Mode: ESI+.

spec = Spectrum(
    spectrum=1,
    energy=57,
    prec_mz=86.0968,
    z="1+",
    peaks=[(86.0969, 1.00, "C5H12N+ (precursor)"), (69.0705, 0.97, "C5H9+ (NH3 lost)"), (58.0657, 0.06, "C3H8N+ (C2H4 lost)"), (57.0580, 0.47), (56.0526, 0.04), (56.0501, 0.25, "C3H6N+ (C2H6 lost)"), (50.9462, 0.05)]
)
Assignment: Ion C5H12N+, likely [M+H]+ of C5H11N; structure open. Estimated probability 0.91. Elutes at 143 s.
Chance of each structure for C5H11N [M+H]+: pentan-2-imine, CCCC(C)=N: 0.11 | 2-methylbutan-1-imine, CCC(C)C=N: 0.07 | other: 0.82

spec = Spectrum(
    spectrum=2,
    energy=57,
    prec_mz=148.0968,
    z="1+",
    peaks=[(148.0972, 0.16, "C6H14NO3+ (precursor)"), (102.0917, 0.76, "C5H12NO+ (CH2O2 lost)"), (102.0553, 0.85, "C4H8NO2+ (C2H6O lost)"), (85.0289, 0.04, "C4H5O2+ (C2H9NO lost)"), (84.0451, 0.15, "C4H6NO+ (C2H8O2 lost)"), (74.0605, 0.51, "C3H8NO+ (C3H6O2 lost)"), (74.0241, 0.47, "C2H4NO2+ (C4H10O lost)"), (59.0497, 0.11, "C3H7O+ (C3H7NO2 lost)"), (58.0657, 1.00, "C3H8N+ (C3H6O3 lost)"), (56.0501, 1.00, "C3H6N+ (C3H8O3 lost)")]
)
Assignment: The ion is C6H14NO3+. Likely class: Carboxylic acids and derivatives. Estimated probability 1.00. Elutes at 142 s.

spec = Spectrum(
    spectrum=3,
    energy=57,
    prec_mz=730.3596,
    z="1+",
    peaks=[(730.3597, 0.59, "C35H52N7O8S+ (precursor)"), (244.1658, 0.11, "C11H22N3O3+"), (217.1336, 0.03), (167.0817, 0.05, "C8H11N2O2+"), (147.1129, 0.04), (130.0865, 0.04), (129.1024, 0.04), (84.0812, 0.11, "C5H10N+"), (70.0657, 1.00, "C4H8N+"), (56.0501, 0.04)]
)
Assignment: The ion is C35H52N7O8S+. Likely class: Polypeptides. Estimated probability 0.99. Elutes at 145 s.

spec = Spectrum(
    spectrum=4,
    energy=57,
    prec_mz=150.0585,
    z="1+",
    peaks=[(150.0584, 0.09, "C5H12NO2S+ (precursor)"), (133.0320, 0.49, "C5H9O2S+ (NH3 lost)"), (104.0532, 0.75, "C4H10NS+ (CH2O2 lost)"), (102.0553, 0.23, "C4H8NO2+ (CH4S lost)"), (87.0268, 0.12, "C4H7S+ (CH5NO2 lost)"), (84.0449, 0.03, "C4H6NO+ (CH6OS lost)"), (74.0606, 0.06, "C3H8NO+ (C2H4OS lost)"), (74.0242, 0.08, "C2H4NO2+ (C3H8S lost)"), (61.0112, 0.86, "C2H5S+ (C3H7NO2 lost)"), (56.0501, 1.00, "C3H6N+ (C2H6O2S lost)")]
)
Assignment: Level 2: Methionine | C5H11NO2S | [M+H]+ | C(N)(CCSC)C(=O)O. Elutes at 145 s.

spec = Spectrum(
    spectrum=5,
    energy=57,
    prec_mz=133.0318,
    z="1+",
    peaks=[(133.0320, 0.32, "C5H9O2S+ (precursor)"), (87.1002, 0.32), (87.0268, 1.00, "C4H7S+ (CH2O2 lost)"), (86.0970, 0.06), (85.0289, 0.12, "C4H5O2+ (CH4S lost)"), (85.0112, 0.08, "C4H5S+ (CH4O2 lost)"), (74.9905, 0.06, "C2H3OS+ (C3H6O lost)"), (72.0033, 0.13), (61.0112, 0.81, "C2H5S+ (C3H4O2 lost)"), (58.9956, 0.14, "C2H3S+ (C3H6O2 lost)")]
)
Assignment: Ion C5H9O2S+, likely [M+H]+ of C5H8O2S; structure open. Estimated probability 0.91. Elutes at 145 s.
Chance of each structure for C5H8O2S [M+H]+: 3-methylsulfanyloxolan-2-one, CSC1CCOC1=O: 0.42 | other: 0.58

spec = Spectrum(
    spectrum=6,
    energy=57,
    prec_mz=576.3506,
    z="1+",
    peaks=[(576.3509, 0.62, "C28H46N7O6+ (precursor)"), (461.2873, 0.21, "C23H37N6O4+"), (326.2076, 0.55, "C16H28N3O4+"), (251.1504, 0.48), (211.1442, 0.27, "C11H19N2O2+"), (178.1340, 0.26, "C10H16N3+"), (110.0716, 1.00, "C5H8N3+"), (95.0608, 0.22, "C5H7N2+"), (83.0609, 0.29, "C4H7N2+"), (70.0657, 0.97, "C4H8N+")]
)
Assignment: Ion C28H46N7O6+, likely [M+H]+ of C28H45N7O6; structure open. Likely class: Polypeptides. Estimated probability 0.97. Elutes at 143 s.
Chance of each structure for C28H45N7O6 [M+H]+: CC(C)CC(NC(=O)C1CCCN1C(=O)C(CC(C)C)NC(=O)C(N)Cc1cnc[nH]1)C(=O)N1CCCC1C(=O)O: 0.30 | CC(C)CC(N)C(=O)NC(Cc1cnc[nH]1)C(=O)N1CCCC1C(=O)NC(CC(C)C)C(=O)N1CCCC1C(=O)O (in silico): 0.04 | other: 0.66

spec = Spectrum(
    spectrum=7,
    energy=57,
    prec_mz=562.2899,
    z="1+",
    peaks=[(360.1954, 0.14, "C16H30N3O4S+"), (316.1325, 0.08, "C13H22N3O4S+"), (229.1548, 0.95, "C11H21N2O3+"), (185.0921, 0.07, "C8H13N2O3+"), (130.0865, 0.09, "C6H12NO2+"), (104.0532, 0.17, "C4H10NS+"), (74.0606, 0.15, "C3H8NO+"), (70.0657, 1.00, "C4H8N+"), (61.0112, 0.14, "C2H5S+"), (56.0501, 0.16, "C3H6N+")]
)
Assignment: Ion C24H44N5O8S+, likely [M+H]+ of C24H43N5O8S; structure open. Estimated probability 0.95. Elutes at 145 s.
Chance of each structure for C24H43N5O8S [M+H]+: CSCCC(NC(=O)C(NC(=O)C(N)C(C)O)C(C)O)C(=O)N1CCCC1C(=O)NC(CC(C)C)C(=O)O (in silico): 0.07 | CCC(C)C(NC(=O)C1CCCN1C(=O)C(CCSC)NC(=O)C(NC(=O)C(N)C(C)O)C(C)O)C(=O)O (in silico): 0.05 | other: 0.88

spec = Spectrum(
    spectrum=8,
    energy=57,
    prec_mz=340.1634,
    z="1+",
    peaks=[(340.1631, 1.00, "C14H27KN3O4+ (precursor)"), (266.8148, 0.02), (241.1537, 0.03), (215.9712, 0.02), (143.1844, 0.02), (84.0810, 0.03, "C5H10N+"), (72.0812, 0.02, "C4H10N+"), (70.0659, 0.03, "C4H8N+"), (64.9763, 0.02), (58.0657, 0.08, "C3H8N+")]
)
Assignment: Ion C14H27KN3O4+, likely [M+K]+ of C14H27N3O4; structure open. Another ion of the same compound would help confirm this. Estimated probability 0.92. Elutes at 142 s.

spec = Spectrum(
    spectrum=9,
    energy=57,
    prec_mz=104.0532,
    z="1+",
    peaks=[(61.0112, 1.00, "C2H5S+ (C2H5N lost)"), (56.0501, 0.34, "C3H6N+ (CH4S lost)")]
)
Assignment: The ion is C4H10NS+. Possibly formed in the source. Estimated probability 1.00. Elutes at 146 s.

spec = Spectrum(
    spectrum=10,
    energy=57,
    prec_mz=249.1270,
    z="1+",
    peaks=[(249.1267, 0.13, "C10H21N2O3S+ (precursor)"), (150.0584, 0.20, "C5H12NO2S+ (C5H9NO lost)"), (133.0323, 0.03, "C5H9O2S+"), (104.0532, 0.05, "C4H10NS+"), (72.0813, 1.00, "C4H10N+ valine immonium"), (61.0112, 0.03), (57.0580, 0.04), (56.0501, 0.04, "C3H6N+"), (55.0548, 0.20, "C4H7+")]
)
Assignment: C10H20N2O3S, [M+H]+, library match (level 2). SMILES CSCCC(NC(=O)C(N)C(C)C)C(=O)O. Belongs to Carboxylic acids and derivatives. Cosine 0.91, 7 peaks. Elutes at 144 s.

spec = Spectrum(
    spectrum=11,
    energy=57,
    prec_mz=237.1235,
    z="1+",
    peaks=[(237.1234, 0.15, "C12H17N2O3+ (precursor)"), (191.1179, 0.08, "C11H15N2O+ (CH2O2 lost)"), (166.0864, 0.91, "C9H12NO2+ (C3H5NO lost)"), (131.0490, 0.02), (120.0810, 1.00, "C8H10N+"), (103.0545, 0.20, "C8H7+"), (95.0495, 0.02), (93.0704, 0.03), (91.0546, 0.03), (79.0548, 0.02)]
)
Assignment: Ion C12H17N2O3+, likely [M+H]+ of C12H16N2O3; structure open. Estimated probability 0.99. Elutes at 147 s.
Chance of each structure for C12H16N2O3 [M+H]+: Ala-phe, CC(N)C(=O)NC(Cc1ccccc1)C(=O)O: 0.31 | other: 0.69

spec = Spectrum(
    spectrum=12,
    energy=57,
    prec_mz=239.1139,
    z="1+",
    peaks=[(239.1140, 1.00, "C10H15N4O3+ (precursor)"), (195.0879, 0.40, "C8H11N4O2+ (C2H4O lost)"), (167.0929, 0.21, "C7H11N4O+ (C3H4O2 lost)"), (122.0715, 0.23, "C6H8N3+"), (110.0716, 0.42, "C5H8N3+"), (95.0608, 0.10, "C5H7N2+"), (93.0452, 0.10, "C5H5N2+"), (83.0609, 0.14, "C4H7N2+"), (82.0531, 0.22), (81.0452, 0.15, "C4H5N2+")]
)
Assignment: Ion C10H15N4O3+, likely [M+H]+ of C10H14N4O3; structure open. Likely class: Carboxylic acids and derivatives. Estimated probability 0.85. Elutes at 146 s.
Chance of each structure: CC(O)C1NC(=O)C(Cc2cnc[nH]2)NC1=O as [M+H]+ (in silico): 0.13 | Thr-His, CC(O)C(N)C(=O)NC(Cc1cnc[nH]1)C(=O)O as [M+H-H2O]+: 0.10 | other: 0.77

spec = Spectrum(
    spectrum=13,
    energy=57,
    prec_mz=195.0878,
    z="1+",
    peaks=[(195.0880, 1.00, "C8H11N4O2+ (precursor)"), (178.0614, 0.10, "C8H8N3O2+ (NH3 lost)"), (167.0930, 0.33, "C7H11N4O+ (CO lost)"), (150.0663, 0.15, "C7H8N3O+ (CH3NO lost)"), (122.0715, 0.42, "C6H8N3+ (C2H3NO2 lost)"), (110.0716, 0.45, "C5H8N3+ (C3H3NO2 lost)"), (95.0608, 0.16, "C5H7N2+"), (83.0609, 0.13, "C4H7N2+"), (82.0531, 0.43), (81.0452, 0.21, "C4H5N2+")]
)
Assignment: The ion is C8H11N4O2+. Likely class: Carboxylic acids and derivatives. Estimated probability 1.00. Elutes at 142 s.

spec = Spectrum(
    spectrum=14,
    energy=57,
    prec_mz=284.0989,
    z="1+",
    peaks=[(153.0408, 0.16, "C5H5N4O2+"), (152.0568, 1.00, "C5H6N5O+"), (135.0304, 0.05, "C5H3N4O+"), (128.0456, 0.03), (110.0352, 0.06, "C4H4N3O+")]
)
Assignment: Ion C10H14N5O5+, likely [M+H]+ of C10H13N5O5; structure open. Likely class: Purine nucleosides. Estimated probability 1.00. Elutes at 143 s.
Chance of each structure for C10H13N5O5 [M+H]+: Guanosine, Nc1nc2c(ncn2C2OC(CO)C(O)C2O)c(=O)[nH]1: 0.43 | other: 0.57

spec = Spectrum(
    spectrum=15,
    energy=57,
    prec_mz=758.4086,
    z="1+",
    peaks=[(758.4091, 0.04, "C37H56N7O10+ (precursor)"), (588.3030, 0.26, "C29H42N5O8+"), (344.1818, 0.31, "C15H26N3O6+"), (227.1024, 0.04), (217.1337, 0.05, "C13H17N2O+"), (199.1078, 0.06, "C9H15N2O3+"), (183.1129, 0.03), (120.0810, 0.05, "C8H10N+"), (72.0813, 0.11, "C4H10N+"), (70.0657, 1.00, "C4H8N+")]
)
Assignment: Ion C37H56N7O10+, likely [M+H]+ of C37H55N7O10; structure open. Likely class: Carboxylic acids and derivatives. Estimated probability 0.96. Elutes at 147 s.
Chance of each structure for C37H55N7O10 [M+H]+: CC(NC(=O)C(N)C(C)C)C(=O)N1CCCC1C(=O)NC(Cc1ccccc1)C(=O)N1CCCC1C(=O)NC(CCC(=O)O)C(=O)NC(C(=O)O)C(C)C (in silico): 0.19 | other: 0.81

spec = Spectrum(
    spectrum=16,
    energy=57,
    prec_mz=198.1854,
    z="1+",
    peaks=[(198.1855, 1.00, "C12H24NO+ (precursor)"), (100.0761, 0.01, "C5H10NO+ (C7H14 lost)"), (97.1014, 0.01, "C7H13+"), (83.0860, 0.03, "C6H11+"), (81.0702, 0.01, "C6H9+"), (79.0547, 0.01, "C6H7+"), (72.0812, 0.01, "C4H10N+"), (69.0704, 0.04, "C5H9+"), (57.0704, 0.02, "C4H9+"), (55.0549, 0.05, "C4H7+")]
)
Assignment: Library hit: Azacyclotridecan-2-one; C12H23NO; [M+H]+; O=C1CCCCCCCCCCCN1. Could also be N-Octyl-2-pyrrolidone (CCCCCCCCN1CCCC1=O). Elutes at 142 s.

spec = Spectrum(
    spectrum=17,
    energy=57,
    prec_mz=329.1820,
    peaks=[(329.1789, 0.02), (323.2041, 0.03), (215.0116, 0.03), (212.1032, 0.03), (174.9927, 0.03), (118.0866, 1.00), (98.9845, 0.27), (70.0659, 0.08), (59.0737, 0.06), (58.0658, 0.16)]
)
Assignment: No confident match or formula. Elutes at 144 s.

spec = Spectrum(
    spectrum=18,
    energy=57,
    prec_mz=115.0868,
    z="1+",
    peaks=[(115.0869, 0.12, "C5H11N2O+ (precursor)"), (97.0765, 0.06, "C5H9N2+ (H2O lost)"), (70.0657, 1.00, "C4H8N+ (CH3NO lost)")]
)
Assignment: Ion C5H11N2O+, likely [M+H]+ of C5H10N2O; structure open. Estimated probability 0.96. Elutes at 144 s.
Chance of each structure: 3-aminopiperidin-2-one, NC1CCCNC1=O as [M+H]+: 0.26 | Ornithine, NCCCC(N)C(=O)O as [M+H-H2O]+: 0.26 | other: 0.48

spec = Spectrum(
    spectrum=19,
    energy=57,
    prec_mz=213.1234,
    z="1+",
    peaks=[(213.1235, 0.98, "C10H17N2O3+ (precursor)"), (123.0919, 1.00, "C7H11N2+ (C3H6O3 lost)"), (122.0841, 0.06), (121.0763, 0.06, "C7H9N2+ (C3H8O3 lost)"), (108.0685, 0.28, "C6H8N2+•"), (107.0606, 0.03), (95.0609, 0.03), (86.0969, 0.07, "C5H12N+"), (72.0814, 0.06, "C4H10N+"), (70.0657, 0.18, "C4H8N+")]
)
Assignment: The ion is C10H17N2O3+. Estimated probability 0.99. Elutes at 147 s.

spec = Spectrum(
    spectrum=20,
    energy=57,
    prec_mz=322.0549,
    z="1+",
    peaks=[(322.0549, 1.00, "C10H13KN5O5+ (precursor)"), (247.1444, 0.16), (223.1076, 0.19), (219.1498, 0.28), (190.0129, 0.11, "C5H5KN5O+"), (120.0810, 0.59, "C8H10N+"), (103.0546, 0.09), (93.0700, 0.03, "C7H9+"), (72.0813, 0.40, "C4H10N+"), (55.0549, 0.10, "C4H7+")]
)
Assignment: Ion C10H13KN5O5+, likely [M+K]+ of C10H13N5O5; structure open. Likely class: Purine nucleosides. Another ion of the same compound would help confirm this. Estimated probability 0.93. Elutes at 143 s.

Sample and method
MS platform: Thermo Q Exactive HF hybrid Orbitrap
Sample: run type: pooled QC; factor: Pool; material: Media; sample source: bacterial growth media; chromatography: HILIC; ACQUITY UPLC BEH Amide (150 x 2.1mm,1.7um)
Study: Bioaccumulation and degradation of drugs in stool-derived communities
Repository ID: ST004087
